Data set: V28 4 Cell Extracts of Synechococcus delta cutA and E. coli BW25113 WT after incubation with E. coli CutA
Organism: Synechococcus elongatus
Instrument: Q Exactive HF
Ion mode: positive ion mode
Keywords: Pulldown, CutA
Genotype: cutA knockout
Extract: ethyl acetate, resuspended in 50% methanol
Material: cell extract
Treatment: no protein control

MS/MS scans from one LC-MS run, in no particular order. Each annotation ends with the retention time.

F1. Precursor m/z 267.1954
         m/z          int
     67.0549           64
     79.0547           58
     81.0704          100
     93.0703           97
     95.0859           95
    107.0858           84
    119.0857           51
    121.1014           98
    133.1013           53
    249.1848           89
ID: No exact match. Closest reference: FA 18:2;O3 ([M+H-2H2O]+ 293.2111), shifted by -26.0157 (-C2H2). That gives C16H27O3+. Treat the relationship as a lead only. It comes off at 4.5 min.
Annotated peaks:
m/z 67.0549 C5H7+
m/z 79.0547 C6H7+
m/z 81.0704 C6H9+
m/z 93.0703 C7H9+
m/z 95.0859 C7H11+
m/z 107.0858 C8H11+
m/z 119.0857 C9H11+
m/z 121.1014 C9H13+
m/z 133.1013 C10H13+
m/z 249.1848 C16H25O2+

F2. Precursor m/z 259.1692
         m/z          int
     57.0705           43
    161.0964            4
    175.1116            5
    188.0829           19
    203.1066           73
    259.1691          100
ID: Composition C17H23O2+; not identified further. (p = 0.99). It comes off at 4.0 min.
Annotated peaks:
m/z 57.0705 C4H9+
m/z 161.0964 C11H13O+
m/z 175.1116 C12H15O+
m/z 188.0829 C12H12O2+•
m/z 203.1066 C13H15O2+
m/z 259.1691 C17H23O2+ (precursor)

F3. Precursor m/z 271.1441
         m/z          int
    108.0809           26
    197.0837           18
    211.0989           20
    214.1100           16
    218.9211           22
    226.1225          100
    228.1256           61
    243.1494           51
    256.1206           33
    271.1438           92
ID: C16H19N2O2+; most likely C16H18N2O2 as [M+H]+. No structure assigned. (p = 0.95). It comes off at 4.5 min.
Annotated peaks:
m/z 108.0809 C7H10N+
m/z 197.0837 C13H11NO+•
m/z 211.0989 C14H13NO+•
m/z 214.1100 C13H14N2O+•
m/z 226.1225 C15H16NO+
m/z 228.1256 C14H16N2O+•
m/z 243.1494 C15H19N2O+
m/z 256.1206 C15H16N2O2+•
m/z 271.1438 C16H19N2O2+ (precursor)

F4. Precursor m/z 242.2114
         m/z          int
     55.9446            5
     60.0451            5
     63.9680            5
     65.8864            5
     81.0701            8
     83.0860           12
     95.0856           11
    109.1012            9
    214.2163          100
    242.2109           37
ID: Composition C14H28NO2+; not identified further. (p = 0.99). It comes off at 4.3 min.
Annotated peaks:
m/z 60.0451 C2H6NO+
m/z 81.0701 C6H9+
m/z 83.0860 C6H11+
m/z 95.0856 C7H11+
m/z 109.1012 C8H13+
m/z 214.2163 C13H28NO+
m/z 242.2109 C14H28NO2+ (precursor)

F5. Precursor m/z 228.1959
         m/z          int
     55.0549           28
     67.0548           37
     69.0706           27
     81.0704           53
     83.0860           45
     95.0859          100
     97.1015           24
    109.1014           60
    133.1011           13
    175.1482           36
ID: Composition C13H26NO2+; not identified further. Class: Fatty Acyls. (p = 1.00). It comes off at 4.0 min.
Annotated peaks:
m/z 55.0549 C4H7+
m/z 67.0548 C5H7+
m/z 69.0706 C5H9+
m/z 81.0704 C6H9+
m/z 83.0860 C6H11+
m/z 95.0859 C7H11+
m/z 97.1015 C7H13+
m/z 109.1014 C8H13+
m/z 133.1011 C10H13+
m/z 175.1482 C13H19+

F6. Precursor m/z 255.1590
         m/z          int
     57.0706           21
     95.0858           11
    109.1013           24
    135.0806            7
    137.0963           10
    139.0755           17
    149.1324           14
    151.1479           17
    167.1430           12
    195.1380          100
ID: C14H23O4+; most likely C14H22O4 as [M+H]+. No structure assigned. (p = 0.90). It comes off at 4.1 min.
Annotated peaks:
m/z 57.0706 C4H9+
m/z 95.0858 C7H11+
m/z 109.1013 C8H13+
m/z 135.0806 C9H11O+
m/z 137.0963 C9H13O+
m/z 139.0755 C8H11O2+
m/z 149.1324 C11H17+
m/z 151.1479 C11H19+
m/z 167.1430 C11H19O+
m/z 195.1380 C12H19O2+

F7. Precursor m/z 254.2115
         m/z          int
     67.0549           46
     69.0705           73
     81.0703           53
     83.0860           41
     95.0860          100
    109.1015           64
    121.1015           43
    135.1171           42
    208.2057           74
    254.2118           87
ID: Composition C15H28NO2+; not identified further. (p = 0.99). It comes off at 4.4 min.
Annotated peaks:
m/z 67.0549 C5H7+
m/z 69.0705 C5H9+
m/z 81.0703 C6H9+
m/z 83.0860 C6H11+
m/z 95.0860 C7H11+
m/z 109.1015 C8H13+
m/z 121.1015 C9H13+
m/z 135.1171 C10H15+
m/z 208.2057 C14H26N+
m/z 254.2118 C15H28NO2+ (precursor)

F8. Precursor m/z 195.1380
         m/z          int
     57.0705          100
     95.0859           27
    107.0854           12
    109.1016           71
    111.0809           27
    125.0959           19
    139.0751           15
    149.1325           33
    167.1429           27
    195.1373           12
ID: Composition C12H19O2+; not identified further. (p = 1.00). It comes off at 4.1 min.
Annotated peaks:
m/z 57.0705 C4H9+
m/z 95.0859 C7H11+
m/z 107.0854 C8H11+
m/z 109.1016 C8H13+
m/z 111.0809 C7H11O+
m/z 125.0959 C8H13O+
m/z 139.0751 C8H11O2+
m/z 149.1325 C11H17+
m/z 167.1429 C11H19O+
m/z 195.1373 C12H19O2+ (precursor)

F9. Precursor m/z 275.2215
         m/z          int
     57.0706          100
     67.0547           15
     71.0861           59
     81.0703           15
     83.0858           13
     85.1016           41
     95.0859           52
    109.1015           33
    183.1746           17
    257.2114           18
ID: [M+H]+ of MG 12:0, C15H30O4. (p = 0.95). It comes off at 4.6 min.
Annotated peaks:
m/z 57.0706 C4H9+
m/z 67.0547 C5H7+
m/z 71.0861 C5H11+
m/z 81.0703 C6H9+
m/z 83.0858 C6H11+
m/z 85.1016 C6H13+
m/z 95.0859 C7H11+
m/z 109.1015 C8H13+
m/z 183.1746 C12H23O+
m/z 257.2114 C15H29O3+

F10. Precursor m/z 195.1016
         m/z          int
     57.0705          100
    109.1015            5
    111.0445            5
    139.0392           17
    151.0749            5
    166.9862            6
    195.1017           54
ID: C11H15O3+; most likely C11H14O3 as [M+H]+. No structure assigned. (p = 0.93). It comes off at 4.0 min.
Annotated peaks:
m/z 57.0705 C4H9+
m/z 109.1015 C8H13+
m/z 111.0445 C6H7O2+
m/z 139.0392 C7H7O3+
m/z 151.0749 C9H11O2+
m/z 195.1017 C11H15O3+ (precursor)

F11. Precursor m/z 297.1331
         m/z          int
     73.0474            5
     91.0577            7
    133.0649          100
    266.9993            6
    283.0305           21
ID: C15H21O6+; most likely C15H20O6 as [M+H]+. No structure assigned. Class: Benzene and substituted derivatives. (p = 0.93). It comes off at 4.7 min.
Annotated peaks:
m/z 133.0649 C9H9O+

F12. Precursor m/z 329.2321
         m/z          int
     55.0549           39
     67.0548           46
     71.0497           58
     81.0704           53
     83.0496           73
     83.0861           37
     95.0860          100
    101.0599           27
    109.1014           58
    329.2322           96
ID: Composition C18H33O5+; not identified further. (p = 0.99). It comes off at 4.2 min.
Annotated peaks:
m/z 55.0549 C4H7+
m/z 67.0548 C5H7+
m/z 71.0497 C4H7O+
m/z 81.0704 C6H9+
m/z 83.0496 C5H7O+
m/z 83.0861 C6H11+
m/z 95.0860 C7H11+
m/z 101.0599 C5H9O2+
m/z 109.1014 C8H13+
m/z 329.2322 C18H33O5+ (precursor)

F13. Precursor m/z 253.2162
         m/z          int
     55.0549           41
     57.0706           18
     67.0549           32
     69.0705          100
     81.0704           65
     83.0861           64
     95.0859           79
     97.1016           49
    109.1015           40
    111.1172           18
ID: Composition C16H29O2+; not identified further. Class: Fatty Acyls. (p = 1.00). It comes off at 4.3 min.
Annotated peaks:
m/z 55.0549 C4H7+
m/z 57.0706 C4H9+
m/z 67.0549 C5H7+
m/z 69.0705 C5H9+
m/z 81.0704 C6H9+
m/z 83.0861 C6H11+
m/z 95.0859 C7H11+
m/z 97.1016 C7H13+
m/z 109.1015 C8H13+
m/z 111.1172 C8H15+

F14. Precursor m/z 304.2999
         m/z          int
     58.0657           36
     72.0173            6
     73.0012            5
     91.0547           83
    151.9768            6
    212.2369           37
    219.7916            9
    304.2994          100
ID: [M]+ of C21H38N: Benzododecinium, CCCCCCCCCCCC[N+](C)(C)Cc1ccccc1, or an isomer much like it. Class: Benzene and substituted derivatives. (p = 0.96). It comes off at 4.7 min.
Annotated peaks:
m/z 58.0657 C3H8N+
m/z 91.0547 C7H7+
m/z 212.2369 C14H30N+
m/z 304.2994 C21H38N+ (precursor)
Structure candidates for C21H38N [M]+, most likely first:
96% Benzododecinium, CCCCCCCCCCCC[N+](C)(C)Cc1ccccc1
4% something else

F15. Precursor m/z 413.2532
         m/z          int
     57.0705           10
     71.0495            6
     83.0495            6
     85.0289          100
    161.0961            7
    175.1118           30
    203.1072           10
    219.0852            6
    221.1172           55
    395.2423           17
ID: Tentative composition C22H37O7+. (p = 0.83). It comes off at 4.3 min.
Annotated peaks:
m/z 57.0705 C4H9+
m/z 71.0495 C4H7O+
m/z 83.0495 C5H7O+
m/z 85.0289 C4H5O2+
m/z 161.0961 C11H13O+
m/z 175.1118 C12H15O+
m/z 203.1072 C13H15O2+
m/z 221.1172 C13H17O3+

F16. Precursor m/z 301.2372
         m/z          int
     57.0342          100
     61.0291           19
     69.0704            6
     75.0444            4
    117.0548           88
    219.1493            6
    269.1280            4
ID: C17H33O4+; most likely C17H32O4 as [M+H]+. No structure assigned. (p = 0.93). It comes off at 4.6 min.
Annotated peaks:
m/z 57.0342 C3H5O+
m/z 61.0291 C2H5O2+
m/z 69.0704 C5H9+
m/z 75.0444 C3H7O2+
m/z 117.0548 C5H9O3+
Structure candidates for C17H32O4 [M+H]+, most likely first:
12% CCCCCCCCCCCC1OCC2OCC(O)C2O1
4% CCCCCCCCCCCC1OCC(COC(C)=O)O1 (in silico)
84% something else

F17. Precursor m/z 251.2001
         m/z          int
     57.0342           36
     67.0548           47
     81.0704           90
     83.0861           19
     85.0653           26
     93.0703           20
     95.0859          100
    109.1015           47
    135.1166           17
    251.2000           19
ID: Composition C16H27O2+; not identified further. Class: Fatty Acyls. (p = 1.00). It comes off at 4.8 min.
Annotated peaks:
m/z 57.0342 C3H5O+
m/z 67.0548 C5H7+
m/z 81.0704 C6H9+
m/z 83.0861 C6H11+
m/z 85.0653 C5H9O+
m/z 93.0703 C7H9+
m/z 95.0859 C7H11+
m/z 109.1015 C8H13+
m/z 135.1166 C10H15+
m/z 251.2000 C16H27O2+ (precursor)

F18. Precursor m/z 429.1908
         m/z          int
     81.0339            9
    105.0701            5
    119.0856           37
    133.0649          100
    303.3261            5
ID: Tentative composition C24H29O7+. (p = 0.88). It comes off at 4.4 min.
Annotated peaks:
m/z 81.0339 C5H5O+
m/z 105.0701 C8H9+
m/z 119.0856 C9H11+
m/z 133.0649 C9H9O+

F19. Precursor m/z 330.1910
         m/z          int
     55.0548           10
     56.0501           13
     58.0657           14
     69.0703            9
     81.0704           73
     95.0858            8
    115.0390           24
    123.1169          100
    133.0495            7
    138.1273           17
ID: C16H28NO6+; most likely C16H27NO6 as [M+H]+. No structure assigned. Class: Fatty Acyls. (p = 0.96). It comes off at 4.5 min.
Annotated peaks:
m/z 55.0548 C4H7+
m/z 56.0501 C3H6N+
m/z 58.0657 C3H8N+
m/z 69.0703 C5H9+
m/z 81.0704 C6H9+
m/z 95.0858 C7H11+
m/z 115.0390 C5H7O3+
m/z 123.1169 C9H15+
m/z 133.0495 C5H9O4+
m/z 138.1273 C9H16N+

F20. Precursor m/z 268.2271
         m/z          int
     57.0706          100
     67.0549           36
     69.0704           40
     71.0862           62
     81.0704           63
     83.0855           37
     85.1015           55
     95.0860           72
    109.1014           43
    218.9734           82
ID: Composition C16H30NO2+; not identified further. (p = 1.00). It comes off at 4.7 min.
Annotated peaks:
m/z 57.0706 C4H9+
m/z 67.0549 C5H7+
m/z 69.0704 C5H9+
m/z 71.0862 C5H11+
m/z 81.0704 C6H9+
m/z 83.0855 C6H11+
m/z 85.1015 C6H13+
m/z 95.0860 C7H11+
m/z 109.1014 C8H13+
Structure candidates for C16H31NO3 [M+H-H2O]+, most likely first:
48% Gly-C14:0, CCCCCCCCCCCCCC(=O)NCC(=O)O
52% something else

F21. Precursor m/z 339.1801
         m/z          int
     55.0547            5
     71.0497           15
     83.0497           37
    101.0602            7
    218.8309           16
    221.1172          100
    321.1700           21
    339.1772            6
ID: Composition C18H27O6+; not identified further. (p = 0.98). It comes off at 4.0 min.
Annotated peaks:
m/z 55.0547 C4H7+
m/z 71.0497 C4H7O+
m/z 83.0497 C5H7O+
m/z 101.0602 C5H9O2+
m/z 221.1172 C13H17O3+
m/z 321.1700 C18H25O5+
m/z 339.1772 C18H27O6+ (precursor)

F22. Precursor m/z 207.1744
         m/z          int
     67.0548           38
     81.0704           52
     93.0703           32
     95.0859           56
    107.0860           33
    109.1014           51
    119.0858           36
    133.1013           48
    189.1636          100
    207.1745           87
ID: Composition C14H23O+; not identified further. (p = 1.00). It comes off at 4.4 min.
Annotated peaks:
m/z 67.0548 C5H7+
m/z 81.0704 C6H9+
m/z 93.0703 C7H9+
m/z 95.0859 C7H11+
m/z 107.0860 C8H11+
m/z 109.1014 C8H13+
m/z 119.0858 C9H11+
m/z 133.1013 C10H13+
m/z 189.1636 C14H21+
m/z 207.1745 C14H23O+ (precursor)
